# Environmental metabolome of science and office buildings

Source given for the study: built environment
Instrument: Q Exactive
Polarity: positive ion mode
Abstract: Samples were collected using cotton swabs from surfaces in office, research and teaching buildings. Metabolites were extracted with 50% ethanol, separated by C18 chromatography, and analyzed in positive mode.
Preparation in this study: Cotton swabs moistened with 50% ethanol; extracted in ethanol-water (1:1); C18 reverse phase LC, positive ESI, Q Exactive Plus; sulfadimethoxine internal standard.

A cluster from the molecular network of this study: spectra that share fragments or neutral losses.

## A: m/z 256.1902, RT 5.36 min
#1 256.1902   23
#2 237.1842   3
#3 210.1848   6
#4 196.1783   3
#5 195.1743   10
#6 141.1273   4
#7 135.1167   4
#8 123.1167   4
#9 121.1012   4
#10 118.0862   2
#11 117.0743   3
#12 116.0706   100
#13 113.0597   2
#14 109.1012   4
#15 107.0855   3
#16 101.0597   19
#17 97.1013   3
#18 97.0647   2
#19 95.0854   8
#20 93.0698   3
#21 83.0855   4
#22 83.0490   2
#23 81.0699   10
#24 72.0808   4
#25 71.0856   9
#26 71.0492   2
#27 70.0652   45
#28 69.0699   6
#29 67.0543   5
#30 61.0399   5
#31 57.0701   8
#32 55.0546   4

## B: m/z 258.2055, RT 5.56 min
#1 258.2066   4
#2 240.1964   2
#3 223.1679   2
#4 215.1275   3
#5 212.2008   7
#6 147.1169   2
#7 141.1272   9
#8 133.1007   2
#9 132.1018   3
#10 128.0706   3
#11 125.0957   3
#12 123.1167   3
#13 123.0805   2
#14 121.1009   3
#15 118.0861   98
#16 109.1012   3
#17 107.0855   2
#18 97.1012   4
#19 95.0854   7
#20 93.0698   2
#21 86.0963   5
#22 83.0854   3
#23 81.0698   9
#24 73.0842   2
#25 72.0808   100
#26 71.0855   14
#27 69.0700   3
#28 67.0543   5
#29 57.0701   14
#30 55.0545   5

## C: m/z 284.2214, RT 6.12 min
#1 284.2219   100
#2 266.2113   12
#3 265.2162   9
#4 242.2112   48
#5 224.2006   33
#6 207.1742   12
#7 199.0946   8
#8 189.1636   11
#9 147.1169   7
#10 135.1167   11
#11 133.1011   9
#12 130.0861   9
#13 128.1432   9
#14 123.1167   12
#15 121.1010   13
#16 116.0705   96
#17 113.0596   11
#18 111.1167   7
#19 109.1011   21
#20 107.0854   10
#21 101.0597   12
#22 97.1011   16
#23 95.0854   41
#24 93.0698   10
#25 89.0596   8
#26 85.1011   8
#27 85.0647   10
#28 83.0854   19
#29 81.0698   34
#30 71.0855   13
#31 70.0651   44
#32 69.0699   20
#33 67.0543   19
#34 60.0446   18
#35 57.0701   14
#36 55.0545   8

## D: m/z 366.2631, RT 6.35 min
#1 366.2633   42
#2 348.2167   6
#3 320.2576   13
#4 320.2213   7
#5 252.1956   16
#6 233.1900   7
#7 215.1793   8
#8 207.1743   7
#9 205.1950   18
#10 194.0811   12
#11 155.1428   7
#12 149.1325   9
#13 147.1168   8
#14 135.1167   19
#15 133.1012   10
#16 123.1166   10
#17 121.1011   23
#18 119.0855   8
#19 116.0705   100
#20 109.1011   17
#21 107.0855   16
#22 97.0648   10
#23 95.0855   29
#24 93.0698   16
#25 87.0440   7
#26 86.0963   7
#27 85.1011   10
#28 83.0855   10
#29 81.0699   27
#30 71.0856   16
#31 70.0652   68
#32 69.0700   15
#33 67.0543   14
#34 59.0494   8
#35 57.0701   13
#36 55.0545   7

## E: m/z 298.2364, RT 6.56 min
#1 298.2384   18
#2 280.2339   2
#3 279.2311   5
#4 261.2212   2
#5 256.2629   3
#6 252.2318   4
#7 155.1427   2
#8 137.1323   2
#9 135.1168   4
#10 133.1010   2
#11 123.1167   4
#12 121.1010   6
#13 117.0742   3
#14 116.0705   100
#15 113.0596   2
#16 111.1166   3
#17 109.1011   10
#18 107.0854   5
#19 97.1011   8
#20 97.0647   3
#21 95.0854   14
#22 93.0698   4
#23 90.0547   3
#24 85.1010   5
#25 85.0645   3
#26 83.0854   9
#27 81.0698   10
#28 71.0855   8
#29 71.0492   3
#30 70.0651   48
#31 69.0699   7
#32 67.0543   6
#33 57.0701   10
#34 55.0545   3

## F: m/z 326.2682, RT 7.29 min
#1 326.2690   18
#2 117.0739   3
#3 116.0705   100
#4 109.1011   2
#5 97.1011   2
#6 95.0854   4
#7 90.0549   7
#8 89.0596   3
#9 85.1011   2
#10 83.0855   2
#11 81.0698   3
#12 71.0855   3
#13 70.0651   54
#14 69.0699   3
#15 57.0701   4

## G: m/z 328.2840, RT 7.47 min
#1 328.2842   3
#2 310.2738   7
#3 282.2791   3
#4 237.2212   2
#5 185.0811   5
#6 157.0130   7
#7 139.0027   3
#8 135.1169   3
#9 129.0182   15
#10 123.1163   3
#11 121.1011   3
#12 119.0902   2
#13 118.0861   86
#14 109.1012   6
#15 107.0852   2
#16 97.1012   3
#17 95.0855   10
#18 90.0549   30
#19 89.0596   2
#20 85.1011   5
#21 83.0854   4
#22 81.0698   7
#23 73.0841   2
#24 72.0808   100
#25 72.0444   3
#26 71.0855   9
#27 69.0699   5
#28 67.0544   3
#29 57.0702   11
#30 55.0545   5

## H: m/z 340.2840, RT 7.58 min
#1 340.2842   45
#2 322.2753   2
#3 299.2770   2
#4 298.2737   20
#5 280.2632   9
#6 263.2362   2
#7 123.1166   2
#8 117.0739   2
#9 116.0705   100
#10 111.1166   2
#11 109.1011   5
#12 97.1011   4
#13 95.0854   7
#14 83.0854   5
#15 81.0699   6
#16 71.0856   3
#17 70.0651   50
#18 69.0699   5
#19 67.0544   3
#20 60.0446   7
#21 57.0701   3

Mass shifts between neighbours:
B - A: 2.0153 (+H2)
G - B: 70.0785 (+C5H10)
E - A: 42.0461 (+C3H6)
F - E: 28.0318 (+C2H4)
H - E: 42.0476 (+C3H6)
D - E: 68.0267 (+C4H4O)
E - C: 14.0150 (+CH2)

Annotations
B: C14H27NO3, [M+H]+, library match (level 2). SMILES CCCCCCCCC(=O)NC(CCC)C(=O)O
A: Fragments: 116.0706 C5H10NO2+, 95.0854 C7H11+, 81.0699 C6H9+, 71.0856 C5H11+, 70.0652 C4H8N+, 57.0701 C4H9+. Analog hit: a known compound | CCCCCCCCC(=O)NC(CCC)C(=O)O | [M+H]+ | delta -2.0157 | -H2. (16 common, 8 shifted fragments) Formula C14H25NO3, [M+H]+. Treat the relationship as a lead only.
G: Likely formula C19H37NO3 ([M+H]+, ion C19H38NO3+).
E: Fragments: 116.0705 C5H10NO2+, 95.0854 C7H11+, 70.0651 C4H8N+. Likely formula C17H31NO3 ([M+H]+, ion C17H32NO3+). Class: Carboxylic acids and derivatives. (p = 0.93)
F: Assigned ions: 116.0705 C5H10NO2+, 90.0549 C3H8NO2+, 70.0651 C4H8N+. Composition C19H36NO3+; not identified further. Class: Carboxylic acids and derivatives. (p = 1.00)
H: Fragment formulas: 280.2632 C18H34NO+, 116.0705 C5H10NO2+, 70.0651 C4H8N+. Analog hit: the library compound | CCCCCCCCCCCCCCC(=O)NC(CC(C)C)C(=O)O | [M+H]+ | delta -16.0313 | -CH4. 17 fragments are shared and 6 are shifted. Ion C20H38NO3+, neutral C20H37NO3. The formula is firmer than the structure.
D: Likely formula C21H35NO4 ([M+H]+, ion C21H36NO4+).
C: Assigned ions: 242.2112 C14H28NO2+, 116.0705 C5H10NO2+. Composition C16H30NO3+; not identified further. (p = 0.99)
